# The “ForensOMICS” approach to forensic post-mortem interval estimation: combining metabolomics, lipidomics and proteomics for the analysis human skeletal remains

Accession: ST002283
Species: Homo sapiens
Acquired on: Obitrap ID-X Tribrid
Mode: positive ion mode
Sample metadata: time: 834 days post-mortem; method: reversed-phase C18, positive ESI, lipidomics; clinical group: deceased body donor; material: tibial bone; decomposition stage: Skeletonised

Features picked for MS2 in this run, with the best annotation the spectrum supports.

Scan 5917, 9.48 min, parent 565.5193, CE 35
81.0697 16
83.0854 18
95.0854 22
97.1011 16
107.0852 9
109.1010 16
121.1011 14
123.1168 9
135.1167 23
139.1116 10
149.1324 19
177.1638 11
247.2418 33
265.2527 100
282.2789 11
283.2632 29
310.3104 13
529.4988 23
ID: Composition C36H69O4+; not identified further. Class: Fatty Acyls.
Peak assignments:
- 529.4988 C36H65O2+ loss of 2 H2O
- 283.2632 C18H35O2+
- 265.2527 C18H33O+
- 247.2418 C18H31+
- 177.1638 C13H21+
- 149.1324 C11H17+
- 139.1116 C9H15O+
- 135.1167 C10H15+
- 123.1168 C9H15+
- 121.1011 C9H13+
- 109.1010 C8H13+
- 107.0852 C8H11+
- 97.1011 C7H13+
- 95.0854 C7H11+
- 83.0854 C6H11+
- 81.0697 C6H9+

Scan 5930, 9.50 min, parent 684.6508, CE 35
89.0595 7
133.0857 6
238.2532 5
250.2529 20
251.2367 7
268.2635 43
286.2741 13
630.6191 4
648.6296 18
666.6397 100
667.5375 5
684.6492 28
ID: Likely formula C42H85NO5 ([M+H]+, ion C42H86NO5+). Class: Sphingolipids.
Peak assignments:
- 684.6492 C42H86NO5+ precursor
- 666.6397 C42H84NO4+ loss of H2O
- 648.6296 C42H82NO3+ loss of 2 H2O
- 630.6191 C42H80NO2+ loss of 3 H2O
- 286.2741 C17H36NO2+
- 268.2635 C17H34NO+
- 251.2367 C17H31O+
- 250.2529 C17H32N+
- 238.2532 C16H32N+

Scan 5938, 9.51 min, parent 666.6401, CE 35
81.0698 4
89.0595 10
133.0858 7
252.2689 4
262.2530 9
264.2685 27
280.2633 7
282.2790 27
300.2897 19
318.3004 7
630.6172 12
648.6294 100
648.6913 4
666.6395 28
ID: Composition C42H84NO4+; not identified further. Class: Sphingolipids. Possibly an in-source product of 5930.
Peak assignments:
- 666.6395 C42H84NO4+ precursor
- 648.6294 C42H82NO3+ loss of H2O
- 630.6172 C42H80NO2+ loss of 2 H2O
- 318.3004 C18H40NO3+
- 300.2897 C18H38NO2+
- 282.2790 C18H36NO+
- 280.2633 C18H34NO+
- 264.2685 C18H34N+
- 262.2530 C18H32N+
- 252.2689 C17H34N+
- 81.0698 C6H9+

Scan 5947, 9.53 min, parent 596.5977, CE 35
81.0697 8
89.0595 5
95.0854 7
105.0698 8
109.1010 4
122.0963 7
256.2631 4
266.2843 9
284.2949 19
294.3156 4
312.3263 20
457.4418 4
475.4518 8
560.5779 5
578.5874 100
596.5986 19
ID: Tentative: Cer 38:0;O2 (C38H77NO3, [M+H]+). Sum composition; the individual chains are not resolved. Compound class: ceramide.
Peak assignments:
- 596.5986 C38H78NO3+ precursor
- 578.5874 C38H76NO2+ loss of H2O
- 560.5779 C38H74NO+ loss of 2 H2O
- 312.3263 C20H42NO+
- 284.2949 C18H38NO+
- 266.2843 C18H36N+
- 256.2631 C16H34NO+
- 109.1010 C8H13+
- 95.0854 C7H11+

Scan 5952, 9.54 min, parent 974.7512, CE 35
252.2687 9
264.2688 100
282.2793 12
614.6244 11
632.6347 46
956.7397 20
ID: C54H103NO13, seen as [M+H]+: Hex2Cer 18:1;O2/24:0. Double-bond positions are not determined. Compound class: dihexosylceramide.
Peak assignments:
- 956.7397 C54H102NO12+ loss of H2O
- 632.6347 C42H82NO2+
- 614.6244 C42H80NO+
- 282.2793 C18H36NO+
- 264.2688 C18H34N+
- 252.2687 C17H34N+

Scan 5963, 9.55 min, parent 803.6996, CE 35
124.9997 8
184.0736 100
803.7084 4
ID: Fragments are those of a sphingomyelin. Mass fits SM 41:0;O2, C46H95N2O6P, as [M+H]+. Sum composition; the individual chains are not resolved.
Peak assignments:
- 803.7084 C46H96N2O6P+ precursor
- 184.0736 C5H15NO4P+
- 124.9997 C2H6O4P+

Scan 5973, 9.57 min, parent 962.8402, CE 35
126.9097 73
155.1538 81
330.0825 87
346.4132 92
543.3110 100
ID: No annotation.

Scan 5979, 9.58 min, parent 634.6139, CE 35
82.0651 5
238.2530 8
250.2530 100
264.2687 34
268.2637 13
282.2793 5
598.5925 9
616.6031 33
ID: ceramide; Cer 41:2;O2; C41H79NO3; [M+H]+.
Peak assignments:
- 616.6031 C41H78NO2+ loss of H2O
- 598.5925 C41H76NO+ loss of 2 H2O
- 282.2793 C18H36NO+
- 268.2637 C17H34NO+
- 264.2687 C18H34N+
- 250.2530 C17H32N+
- 238.2530 C16H32N+
- 82.0651 C5H8N+

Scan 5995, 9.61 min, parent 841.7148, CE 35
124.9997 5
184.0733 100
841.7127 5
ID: Level 3: SM 44:2;O2 | C49H97N2O6P | [M+H]+. Sum composition; the individual chains are not resolved.
Peak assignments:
- 841.7127 C49H98N2O6P+ precursor
- 184.0733 C5H15NO4P+
- 124.9997 C2H6O4P+

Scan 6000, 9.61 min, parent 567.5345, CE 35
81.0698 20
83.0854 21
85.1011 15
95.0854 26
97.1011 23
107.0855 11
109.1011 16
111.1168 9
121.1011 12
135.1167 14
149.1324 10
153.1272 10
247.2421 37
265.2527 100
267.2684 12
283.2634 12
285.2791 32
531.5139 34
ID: Composition C36H71O4+; not identified further. Class: Fatty Acyls.
Peak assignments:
- 531.5139 C36H67O2+ loss of 2 H2O
- 285.2791 C18H37O2+
- 283.2634 C18H35O2+
- 267.2684 C18H35O+
- 265.2527 C18H33O+
- 247.2421 C18H31+
- 153.1272 C10H17O+
- 149.1324 C11H17+
- 135.1167 C10H15+
- 121.1011 C9H13+
- 111.1168 C8H15+
- 109.1011 C8H13+
- 107.0855 C8H11+
- 97.1011 C7H13+
- 95.0854 C7H11+
- 85.1011 C6H13+
- 83.0854 C6H11+
- 81.0698 C6H9+

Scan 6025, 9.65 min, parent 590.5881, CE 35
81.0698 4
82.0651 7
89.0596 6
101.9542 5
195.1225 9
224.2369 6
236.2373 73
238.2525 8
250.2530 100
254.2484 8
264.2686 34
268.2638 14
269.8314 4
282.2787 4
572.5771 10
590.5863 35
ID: Composition C39H76NO2+; not identified further. Class: Sphingolipids.
Peak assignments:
- 590.5863 C39H76NO2+ precursor
- 572.5771 C39H74NO+ loss of H2O
- 282.2787 C18H36NO+
- 268.2638 C17H34NO+
- 264.2686 C18H34N+
- 254.2484 C16H32NO+
- 250.2530 C17H32N+
- 238.2525 C16H32N+
- 236.2373 C16H30N+
- 224.2369 C15H30N+
- 82.0651 C5H8N+
- 81.0698 C6H9+

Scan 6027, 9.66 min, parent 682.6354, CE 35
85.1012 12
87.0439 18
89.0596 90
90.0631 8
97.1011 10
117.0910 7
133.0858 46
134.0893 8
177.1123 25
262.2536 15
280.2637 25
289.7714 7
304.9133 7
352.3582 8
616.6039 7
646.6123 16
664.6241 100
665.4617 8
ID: Likely formula C42H83NO5 ([M+H]+, ion C42H84NO5+). Class: Sphingolipids.
Peak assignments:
- 664.6241 C42H82NO4+ loss of H2O
- 646.6123 C42H80NO3+ loss of 2 H2O
- 616.6039 C41H78NO2+ loss of CH6O3
- 352.3582 C23H46NO+
- 280.2637 C18H34NO+
- 262.2536 C18H32N+
- 117.0910 C6H13O2+
- 97.1011 C7H13+
- 87.0439 C4H7O2+
- 85.1012 C6H13+

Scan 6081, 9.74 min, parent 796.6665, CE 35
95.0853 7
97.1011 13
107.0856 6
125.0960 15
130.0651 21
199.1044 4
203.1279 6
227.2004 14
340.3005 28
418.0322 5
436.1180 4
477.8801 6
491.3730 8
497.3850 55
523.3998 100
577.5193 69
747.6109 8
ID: Composition C47H90NO8+; not identified further. Class: Glycerolipids.
Peak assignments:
- 747.6109 C46H83O7+ loss of CH7NO
- 577.5193 C37H69O4+
- 523.3998 C31H55O6+
- 497.3850 C29H53O6+
- 340.3005 C24H38N+
- 227.2004 C14H27O2+
- 203.1279 C10H19O4+
- 125.0960 C8H13O+
- 107.0856 C8H11+
- 97.1011 C7H13+
- 95.0853 C7H11+

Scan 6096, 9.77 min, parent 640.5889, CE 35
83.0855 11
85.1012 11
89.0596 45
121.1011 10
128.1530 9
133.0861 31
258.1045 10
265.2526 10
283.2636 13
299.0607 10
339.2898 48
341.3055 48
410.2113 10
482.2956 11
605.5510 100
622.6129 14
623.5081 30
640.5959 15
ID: Likely formula C39H74O5 ([M+NH4]+, ion C39H78NO5+). Class: Glycerolipids.
Peak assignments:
- 605.5510 C39H73O4+ loss of H2O + NH3
- 341.3055 C21H41O3+
- 339.2898 C21H39O3+
- 283.2636 C18H35O2+
- 265.2526 C18H33O+
- 121.1011 C9H13+
- 85.1012 C6H13+
- 83.0855 C6H11+

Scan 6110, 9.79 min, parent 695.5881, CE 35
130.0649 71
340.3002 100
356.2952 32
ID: No annotation.

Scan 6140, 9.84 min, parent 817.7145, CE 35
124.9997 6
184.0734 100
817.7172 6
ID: sphingomyelin; SM 42:0;O2; C47H97N2O6P; [M+H]+. Sum composition; the individual chains are not resolved.
Peak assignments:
- 817.7172 C47H98N2O6P+ precursor
- 184.0734 C5H15NO4P+
- 124.9997 C2H6O4P+

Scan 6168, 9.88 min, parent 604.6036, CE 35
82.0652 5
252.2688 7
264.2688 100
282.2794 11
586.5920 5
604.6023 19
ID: Composition C40H78NO2+; not identified further. Class: Sphingolipids.
Peak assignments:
- 604.6023 C40H78NO2+ precursor
- 586.5920 C40H76NO+ loss of H2O
- 282.2794 C18H36NO+
- 264.2688 C18H34N+
- 252.2688 C17H34N+
- 82.0652 C5H8N+

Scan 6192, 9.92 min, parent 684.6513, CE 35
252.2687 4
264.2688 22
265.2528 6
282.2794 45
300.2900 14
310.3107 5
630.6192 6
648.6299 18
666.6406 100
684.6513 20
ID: Composition C42H86NO5+; not identified further.
Peak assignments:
- 684.6513 C42H86NO5+ precursor
- 666.6406 C42H84NO4+ loss of H2O
- 648.6299 C42H82NO3+ loss of 2 H2O
- 630.6192 C42H80NO2+ loss of 3 H2O
- 310.3107 C20H40NO+
- 300.2900 C18H38NO2+
- 282.2794 C18H36NO+
- 265.2528 C18H33O+
- 264.2688 C18H34N+
- 252.2687 C17H34N+

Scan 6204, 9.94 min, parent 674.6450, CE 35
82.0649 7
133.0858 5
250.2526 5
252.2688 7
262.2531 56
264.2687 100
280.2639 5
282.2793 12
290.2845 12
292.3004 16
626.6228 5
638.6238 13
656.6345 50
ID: Lipid: Cer 44:3;O2 (C44H83NO3, [M+H]+).
Peak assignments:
- 656.6345 C44H82NO2+ loss of H2O
- 638.6238 C44H80NO+ loss of 2 H2O
- 626.6228 C43H80NO+ loss of CH4O2
- 292.3004 C20H38N+
- 290.2845 C20H36N+
- 282.2793 C18H36NO+
- 280.2639 C18H34NO+
- 264.2687 C18H34N+
- 262.2531 C18H32N+
- 252.2688 C17H34N+
- 250.2526 C17H32N+
- 82.0649 C5H8N+

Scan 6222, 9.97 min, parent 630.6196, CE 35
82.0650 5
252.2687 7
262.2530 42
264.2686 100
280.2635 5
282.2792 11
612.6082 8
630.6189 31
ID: Composition C42H80NO2+; not identified further.
Peak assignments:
- 630.6189 C42H80NO2+ precursor
- 612.6082 C42H78NO+ loss of H2O
- 282.2792 C18H36NO+
- 280.2635 C18H34NO+
- 264.2686 C18H34N+
- 262.2530 C18H32N+
- 252.2687 C17H34N+
- 82.0650 C5H8N+
